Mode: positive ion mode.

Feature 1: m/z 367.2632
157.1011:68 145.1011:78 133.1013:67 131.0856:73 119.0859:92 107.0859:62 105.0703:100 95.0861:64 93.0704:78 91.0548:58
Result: Composition C25H35O2+; not identified further. (p = 0.99). CE 27.5.
Fragment ions: 157.1011 C12H13+; 145.1011 C11H13+; 133.1013 C10H13+; 131.0856 C10H11+; 119.0859 C9H11+; 107.0859 C8H11+; 105.0703 C8H9+; 95.0861 C7H11+; 93.0704 C7H9+; 91.0548 C7H7+
Ranked candidates: 0.19 CC(C=O)=CC=CC=C(C)C=CC=C(C)C=CC1C(C)=CC(O)CC1(C)C as [M+H]+; 0.08 CC(C=O)=CC=CC=C(C)C=CC=C(C)C=CC1(O)C(C)(C)CCCC1(C)O as [M+H-H2O]+; 0.73 other

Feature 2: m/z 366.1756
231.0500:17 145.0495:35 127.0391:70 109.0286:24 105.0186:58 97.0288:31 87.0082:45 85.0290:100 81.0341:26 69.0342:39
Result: Ion C15H28NO9+, likely [M+NH4]+ of C15H24O9; structure open. (p = 1.00). CE 27.5.
Fragment ions: 145.0495 C6H9O4+; 127.0391 C6H7O3+; 109.0286 C6H5O2+; 105.0186 C3H5O4+; 97.0288 C5H5O2+; 87.0082 C3H3O3+; 85.0290 C4H5O2+; 81.0341 C5H5O+; 69.0342 C4H5O+
Ranked candidates for C15H24O9 [M+NH4]+: 0.43 CCC=CCCOC1OC(COC(=O)CC(=O)O)C(O)C(O)C1O; 0.57 other

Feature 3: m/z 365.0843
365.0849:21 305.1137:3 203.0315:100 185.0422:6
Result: Ion C15H18NaO9+, likely [M+Na]+ of C15H18O9; structure open. (p = 0.99). CE 27.5.
Fragment ions: 365.0849 C15H18NaO9+ precursor; 203.0315 C9H8NaO4+; 185.0422 C6H10NaO5+

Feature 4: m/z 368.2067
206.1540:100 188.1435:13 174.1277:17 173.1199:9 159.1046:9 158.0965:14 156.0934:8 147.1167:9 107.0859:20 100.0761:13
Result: Ion C19H30NO6+, likely [M+H]+ of C19H29NO6; structure open. (p = 0.97). CE 27.5.
Fragment ions: 206.1540 C13H20NO+; 188.1435 C13H18N+; 174.1277 C12H16N+; 158.0965 C11H12N+; 147.1167 C11H15+; 107.0859 C8H11+; 100.0761 C5H10NO+

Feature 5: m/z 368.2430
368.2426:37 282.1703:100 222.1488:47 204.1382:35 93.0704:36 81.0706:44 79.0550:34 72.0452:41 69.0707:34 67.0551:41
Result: Composition C20H34NO5+; not identified further. (p = 0.99). CE 27.5.
Fragment ions: 368.2426 C20H34NO5+ precursor; 282.1703 C15H24NO4+; 222.1488 C13H20NO2+; 204.1382 C13H18NO+; 93.0704 C7H9+; 81.0706 C6H9+; 79.0550 C6H7+; 72.0452 C3H6NO+; 69.0707 C5H9+; 67.0551 C5H7+

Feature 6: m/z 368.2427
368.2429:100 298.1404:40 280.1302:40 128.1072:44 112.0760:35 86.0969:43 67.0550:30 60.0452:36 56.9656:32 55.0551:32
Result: Composition C20H34NO5+; not identified further. (p = 0.98). CE 27.5.
Fragment ions: 368.2429 C20H34NO5+ precursor; 280.1302 C15H20O5+•; 128.1072 C7H14NO+; 112.0760 C6H10NO+; 86.0969 C5H12N+; 67.0550 C5H7+; 60.0452 C2H6NO+; 55.0551 C4H7+

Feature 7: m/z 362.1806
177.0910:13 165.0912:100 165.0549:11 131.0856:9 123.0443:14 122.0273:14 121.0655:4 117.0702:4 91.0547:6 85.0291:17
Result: Ion C16H28NO8+, likely [M+NH4]+ of C16H24O8; structure open. (p = 0.95). CE 27.5.
Fragment ions: 177.0910 C11H13O2+; 165.0912 C10H13O2+; 165.0549 C9H9O3+; 131.0856 C10H11+; 123.0443 C7H7O2+; 121.0655 C8H9O+; 117.0702 C9H9+; 91.0547 C7H7+; 85.0291 C4H5O2+
Ranked candidates for C16H24O8 [M+NH4]+: 0.14 CC(C)c1cc(O)c(CO)cc1OC1OC(CO)C(O)C(O)C1O (in silico); 0.86 other

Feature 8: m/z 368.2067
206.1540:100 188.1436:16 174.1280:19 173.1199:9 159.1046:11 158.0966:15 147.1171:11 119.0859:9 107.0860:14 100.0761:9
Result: Ion C19H30NO6+, likely [M+H]+ of C19H29NO6; structure open. (p = 0.97). CE 27.5.
Fragment ions: 206.1540 C13H20NO+; 188.1436 C13H18N+; 174.1280 C12H16N+; 159.1046 C11H13N+•; 158.0966 C11H12N+; 147.1171 C11H15+; 119.0859 C9H11+; 107.0860 C8H11+; 100.0761 C5H10NO+

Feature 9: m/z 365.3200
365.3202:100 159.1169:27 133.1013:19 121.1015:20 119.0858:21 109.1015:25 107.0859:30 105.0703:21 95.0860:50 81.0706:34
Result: Composition C27H41+; not identified further. Class: Steroids and steroid derivatives. (p = 0.99). CE 27.5.
Fragment ions: 365.3202 C27H41+ precursor; 159.1169 C12H15+; 133.1013 C10H13+; 121.1015 C9H13+; 119.0858 C9H11+; 109.1015 C8H13+; 107.0859 C8H11+; 105.0703 C8H9+; 95.0860 C7H11+; 81.0706 C6H9+

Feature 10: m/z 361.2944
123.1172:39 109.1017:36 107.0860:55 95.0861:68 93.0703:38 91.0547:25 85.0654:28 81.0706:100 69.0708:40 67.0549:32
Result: Ion C20H41O5+, likely [M+H]+ of C20H40O5; structure open. Class: Prenol lipids. (p = 0.95). CE 27.5.
Fragment ions: 123.1172 C9H15+; 109.1017 C8H13+; 107.0860 C8H11+; 95.0861 C7H11+; 93.0703 C7H9+; 91.0547 C7H7+; 85.0654 C5H9O+; 81.0706 C6H9+; 69.0708 C5H9+; 67.0549 C5H7+

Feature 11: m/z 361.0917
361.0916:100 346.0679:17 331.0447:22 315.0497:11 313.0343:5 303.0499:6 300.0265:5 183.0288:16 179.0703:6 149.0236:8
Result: Ion C18H17O8+, likely [M+H]+ of C18H16O8; structure open. (p = 0.99). CE 27.5.
Fragment ions: 361.0916 C18H17O8+ precursor; 346.0679 C17H14O8+•; 331.0447 C16H11O8+; 315.0497 C16H11O7+; 313.0343 C16H9O7+; 303.0499 C15H11O7+; 300.0265 C15H8O7+•; 183.0288 C8H7O5+; 179.0703 C10H11O3+; 149.0236 C8H5O3+
Ranked candidates for C18H16O8 [M+H]+: 0.05 COc1cc(OC)c(-c2coc3c(OC)c(O)cc(O)c3c2=O)cc1O (in silico); 0.05 COc1cc(-c2coc3c(OC)c(O)cc(O)c3c2=O)c(OC)cc1O (in silico); 0.90 other

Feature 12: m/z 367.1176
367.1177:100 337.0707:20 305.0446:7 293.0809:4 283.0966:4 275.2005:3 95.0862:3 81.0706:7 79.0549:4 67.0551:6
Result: Ion C21H19O6+, likely [M+H]+ of C21H18O6; structure open. (p = 0.92). CE 27.5.
Fragment ions: 367.1177 C21H19O6+ precursor; 337.0707 C19H13O6+; 293.0809 C18H13O4+; 283.0966 C17H15O4+; 95.0862 C7H11+; 81.0706 C6H9+; 79.0549 C6H7+; 67.0551 C5H7+

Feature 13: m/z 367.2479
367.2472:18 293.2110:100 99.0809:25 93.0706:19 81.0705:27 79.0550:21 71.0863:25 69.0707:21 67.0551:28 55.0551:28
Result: Composition C21H35O5+; not identified further. (p = 0.96). CE 27.5.
Fragment ions: 367.2472 C21H35O5+ precursor; 293.2110 C18H29O3+; 99.0809 C6H11O+; 93.0706 C7H9+; 81.0705 C6H9+; 79.0550 C6H7+; 71.0863 C5H11+; 69.0707 C5H9+; 67.0551 C5H7+; 55.0551 C4H7+

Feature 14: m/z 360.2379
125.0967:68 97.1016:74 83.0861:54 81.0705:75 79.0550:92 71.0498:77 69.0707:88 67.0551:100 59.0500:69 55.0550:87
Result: Ion C18H34NO6+, likely [M+NH4]+ of C18H30O6; structure open. (p = 0.92). CE 27.5.
Fragment ions: 125.0967 C8H13O+; 97.1016 C7H13+; 83.0861 C6H11+; 81.0705 C6H9+; 79.0550 C6H7+; 71.0498 C4H7O+; 69.0707 C5H9+; 67.0551 C5H7+; 59.0500 C3H7O+; 55.0550 C4H7+

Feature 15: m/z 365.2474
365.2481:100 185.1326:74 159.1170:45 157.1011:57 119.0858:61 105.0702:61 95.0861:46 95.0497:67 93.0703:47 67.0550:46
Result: Composition C25H33O2+; not identified further. (p = 1.00). CE 27.5.
Fragment ions: 365.2481 C25H33O2+ precursor; 185.1326 C14H17+; 159.1170 C12H15+; 157.1011 C12H13+; 119.0858 C9H11+; 105.0702 C8H9+; 95.0861 C7H11+; 95.0497 C6H7O+; 93.0703 C7H9+; 67.0550 C5H7+

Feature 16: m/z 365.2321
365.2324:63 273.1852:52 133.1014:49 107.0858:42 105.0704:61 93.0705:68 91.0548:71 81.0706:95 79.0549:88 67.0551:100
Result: Composition C21H33O5+; not identified further. (p = 1.00). CE 27.5.
Fragment ions: 365.2324 C21H33O5+ precursor; 273.1852 C18H25O2+; 133.1014 C10H13+; 107.0858 C8H11+; 105.0704 C8H9+; 93.0705 C7H9+; 91.0548 C7H7+; 81.0706 C6H9+; 79.0549 C6H7+; 67.0551 C5H7+

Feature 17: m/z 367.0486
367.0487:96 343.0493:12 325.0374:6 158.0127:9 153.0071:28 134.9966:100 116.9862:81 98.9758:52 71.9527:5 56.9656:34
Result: No confident match or formula. CE 27.5.

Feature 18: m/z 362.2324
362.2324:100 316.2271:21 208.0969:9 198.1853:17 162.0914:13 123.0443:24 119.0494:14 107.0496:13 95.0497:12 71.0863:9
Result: Ion C21H32NO4+, likely [M+H]+ of C21H31NO4; structure open. Class: Carboxylic acids and derivatives. (p = 0.86). CE 27.5.
Fragment ions: 362.2324 C21H32NO4+ precursor; 316.2271 C20H30NO2+; 208.0969 C11H14NO3+; 198.1853 C12H24NO+; 162.0914 C10H12NO+; 123.0443 C7H7O2+; 119.0494 C8H7O+; 107.0496 C7H7O+; 95.0497 C6H7O+; 71.0863 C5H11+
Ranked candidates for C21H31NO4 [M+H]+: 0.18 CCCCCCCCCC(=O)C=CNC(Cc1ccc(O)cc1)C(=O)O (in silico); 0.82 other

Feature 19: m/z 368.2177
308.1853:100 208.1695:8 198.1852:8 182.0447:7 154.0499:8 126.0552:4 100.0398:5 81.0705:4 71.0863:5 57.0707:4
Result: Best ion formula, uncertain: C18H30N3O5+. (p = 0.89). CE 27.5.
Fragment ions: 308.1853 C17H26NO4+; 208.1695 C13H22NO+; 198.1852 C12H24NO+; 182.0447 C8H8NO4+; 154.0499 C7H8NO3+; 126.0552 C6H8NO2+; 100.0398 C4H6NO2+; 71.0863 C5H11+; 57.0707 C4H9+

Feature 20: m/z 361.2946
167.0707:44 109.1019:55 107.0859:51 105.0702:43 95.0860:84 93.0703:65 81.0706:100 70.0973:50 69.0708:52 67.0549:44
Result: Ion C20H41O5+, likely [M+H]+ of C20H40O5; structure open. Class: Prenol lipids. (p = 0.92). CE 27.5.
Fragment ions: 109.1019 C8H13+; 107.0859 C8H11+; 105.0702 C8H9+; 95.0860 C7H11+; 93.0703 C7H9+; 81.0706 C6H9+; 69.0708 C5H9+; 67.0549 C5H7+

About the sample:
Source given for the study: Indigofera bungeana
Acquired on: Q Exactive
Title: Reference metabolome of Indigofera bungeana, several tissues, redundant spectra removed
